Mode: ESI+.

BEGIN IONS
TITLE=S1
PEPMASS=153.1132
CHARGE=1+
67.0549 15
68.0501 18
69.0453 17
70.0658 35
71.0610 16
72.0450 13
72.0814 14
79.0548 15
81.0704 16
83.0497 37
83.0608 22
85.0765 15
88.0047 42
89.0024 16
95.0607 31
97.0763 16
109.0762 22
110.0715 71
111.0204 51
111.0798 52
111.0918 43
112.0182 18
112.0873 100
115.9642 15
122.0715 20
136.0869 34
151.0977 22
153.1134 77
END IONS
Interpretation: Best ion formula, uncertain: C7H13N4+. Estimated probability 0.83. RT 3.9 min.
Peaks:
  153.1134 precursor
  136.0869 C7H10N3+ (NH3 lost)
  122.0715 C6H8N3+ (CH5N lost)
  112.0873 C5H10N3+ (C2H3N lost)
  111.0918 C6H11N2+ (CH2N2 lost)
  110.0715 C5H8N3+ (C2H5N lost)
  109.0762 C6H9N2+ (CH4N2 lost)
  97.0763 C5H9N2+ (C2H4N2 lost)
  95.0607 C5H7N2+ (C2H6N2 lost)
  85.0765 C4H9N2+ (C3H4N2 lost)
  83.0608 C4H7N2+ (C3H6N2 lost)
  72.0814 C4H10N+ (C3H3N3 lost)
  71.0610 C3H7N2+ (C4H6N2 lost)
  70.0658 C4H8N+ (C3H5N3 lost)
  69.0453 C3H5N2+ (C4H8N2 lost)
  68.0501 C4H6N+ (C3H7N3 lost)
  67.0549 C5H7+ (C2H6N4 lost)

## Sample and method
Organism or sample type: Mus musculus
Instrument: Q Exactive
Preparation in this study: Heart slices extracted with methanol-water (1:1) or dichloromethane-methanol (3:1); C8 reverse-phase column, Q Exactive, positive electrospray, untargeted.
Sample metadata: method: C8 column, positive mode, Q Exactive; material: heart slices; latitude and longitude as deposited: 35.19 N, 97.44 W; extract: methanol-water (1:1)
Project: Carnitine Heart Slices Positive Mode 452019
